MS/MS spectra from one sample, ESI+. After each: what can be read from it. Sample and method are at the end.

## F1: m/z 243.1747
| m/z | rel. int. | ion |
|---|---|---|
| 105.0704 | 38 | C8H9+ |
| 121.0651 | 38 | C8H9O+ |
| 133.0650 | 150 | C9H9O+ |
| 135.0806 | 113 | C9H11O+ |
| 147.0806 | 92 | C10H11O+ (loss of C7H12) |
| 159.0806 | 61 | C11H11O+ (loss of C6H12) |
| 161.0962 | 44 | C11H13O+ (loss of C6H10) |
| 173.0961 | 28 | C12H13O+ (loss of C5H10) |
| 187.1121 | 59 | C13H15O+ (loss of C4H8) |
| 243.1745 | 999 | C17H23O+ (precursor) |
Assignment: Composition C17H23O+; not identified further. CE 27.5.

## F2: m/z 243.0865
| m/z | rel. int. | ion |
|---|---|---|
| 91.0548 | 217 | C7H7+ |
| 109.0651 | 192 | C7H9O+ |
| 137.0598 | 259 | C8H9O2+ |
| 140.0469 | 943 | C7H8O3+• |
| 155.0703 | 999 | C8H11O3+ (loss of C3H4O3) |
| 181.0496 | 759 | C9H9O4+ (loss of C2H6O2) |
| 193.0496 | 239 | C10H9O4+ (loss of CH6O2) |
| 207.0654 | 267 | C11H11O4+ (loss of 2 H2O) |
| 225.0759 | 227 | C11H13O5+ (loss of H2O) |
| 243.0858 | 190 | C11H15O6+ (precursor) |
Assignment: C11H15O6+; most likely C11H14O6 as [M+H]+. No structure assigned. Class: Organooxygen compounds. CE 27.5.
Structure candidates for C11H14O6 [M+H]+, most likely first: 2,3-dihydroxy-1-(4-hydroxy-3,5-dimethoxyphenyl)propan-1-one, COc1cc(C(=O)C(O)CO)cc(OC)c1O: 48%; methyl 2-hydroxy-2-(4-hydroxy-3,5-dimethoxyphenyl)acetate, COC(=O)C(O)c1cc(OC)c(O)c(OC)c1: 4%; other: 48%

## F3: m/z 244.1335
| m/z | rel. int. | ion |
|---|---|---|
| 57.0708 | 71 | C4H9+ |
| 58.0661 | 32 |  |
| 62.0609 | 57 | C2H8NO+ |
| 71.0864 | 34 |  |
| 130.0653 | 359 | C9H8N+ |
| 146.0599 | 20 |  |
| 158.0603 | 171 | C10H8NO+ (loss of C5H10O) |
| 160.0761 | 24 |  |
| 188.0708 | 999 | C11H10NO2+ (loss of C4H8) |
| 244.1336 | 460 | C15H18NO2+ (precursor) |
Assignment: C15H18NO2+; most likely C15H17NO2 as [M+H]+. No structure assigned. CE 27.5.
Structure candidates for C15H17NO2 [M+H]+, most likely first: Atanine, COc1c(CC=C(C)C)c(=O)[nH]c2ccccc12: 46%; 2-methoxy-3-(3-methylbut-2-enyl)-1H-quinolin-4-one, COc1[nH]c2ccccc2c(=O)c1CC=C(C)C: 4%; other: 50%

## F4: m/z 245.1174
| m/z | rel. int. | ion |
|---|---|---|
| 53.0396 | 59 | C4H5+ |
| 79.0550 | 59 | C6H7+ |
| 81.0343 | 142 | C5H5O+ |
| 85.0655 | 86 | C5H9O+ |
| 105.0704 | 425 | C8H9+ |
| 113.0602 | 343 | C6H9O2+ |
| 132.0573 | 92 |  |
| 133.0651 | 999 | C9H9O+ |
| 185.0964 | 256 | C13H13O+ (loss of C2H4O2) |
| 213.0913 | 165 | C14H13O2+ (loss of CH4O) |
Assignment: Composition C15H17O3+; not identified further. CE 27.5.

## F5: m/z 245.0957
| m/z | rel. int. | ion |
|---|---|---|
| 70.0660 | 23 |  |
| 79.0551 | 42 | C6H7+ |
| 81.0581 | 33 |  |
| 81.0707 | 39 |  |
| 84.0815 | 28 |  |
| 96.0814 | 146 | C6H10N+ |
| 124.0760 | 999 | C7H10NO+ |
| 156.0479 | 131 | C7H10NOS+ (loss of C3H7NO2) |
| 199.0903 | 75 | C9H15N2OS+ (loss of CH2O2) |
| 245.0961 | 147 | C10H17N2O3S+ (precursor) |
Assignment: C10H17N2O3S+; most likely C10H16N2O3S as [M+H]+. No structure assigned. Class: Carboxylic acids and derivatives. CE 27.5.
Structure candidates for C10H16N2O3S [M+H]+, most likely first: NC(CSC1CC(=O)N2CCCC12)C(=O)O (in silico): 16%; CCC(C)(O)C(=CC#N)SCC(N)C(=O)O: 3%; other: 81%

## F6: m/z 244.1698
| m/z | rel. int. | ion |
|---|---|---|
| 72.0816 | 181 | C4H10N+ |
| 79.0550 | 113 | C6H7+ |
| 91.0549 | 119 | C7H7+ |
| 105.0704 | 999 | C8H9+ |
| 117.0703 | 236 | C9H9+ |
| 131.0858 | 279 | C10H11+ |
| 145.1013 | 303 | C11H13+ (loss of C5H9NO) |
| 147.1169 | 101 | C11H15+ (loss of C5H7NO) |
| 173.0963 | 182 | C12H13O+ (loss of C4H9N) |
| 244.1699 | 567 | C16H22NO+ (precursor) |
Assignment: Composition C16H22NO+; not identified further. CE 27.5.

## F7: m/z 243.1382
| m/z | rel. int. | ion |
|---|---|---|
| 69.0708 | 144 | C5H9+ |
| 141.0701 | 194 | C11H9+ |
| 144.0572 | 117 | C10H8O+• |
| 155.0858 | 92 | C12H11+ (loss of C4H8O2) |
| 159.0807 | 79 | C11H11O+ (loss of C5H8O) |
| 172.0521 | 83 |  |
| 183.1172 | 177 | C14H15+ (loss of C2H4O2) |
| 187.0756 | 999 | C12H11O2+ (loss of C4H8) |
| 211.1120 | 212 | C15H15O+ (loss of CH4O) |
| 243.1383 | 358 | C16H19O2+ (precursor) |
Assignment: Composition C16H19O2+; not identified further. CE 27.5.

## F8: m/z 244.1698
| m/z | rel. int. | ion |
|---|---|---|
| 72.0816 | 181 | C4H10N+ |
| 79.0550 | 113 | C6H7+ |
| 91.0549 | 119 | C7H7+ |
| 105.0704 | 999 | C8H9+ |
| 117.0703 | 236 | C9H9+ |
| 131.0858 | 279 | C10H11+ |
| 145.1013 | 303 | C11H13+ (loss of C5H9NO) |
| 147.1169 | 101 | C11H15+ (loss of C5H7NO) |
| 173.0963 | 182 | C12H13O+ (loss of C4H9N) |
| 244.1699 | 567 | C16H22NO+ (precursor) |
Assignment: Composition C16H22NO+; not identified further. CE 27.5.

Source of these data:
Study organism: Zanthoxylum armatum
Instrument: Q Exactive
Dataset: Reference metabolome of Zanthoxylum armatum, several tissues, redundant spectra removed
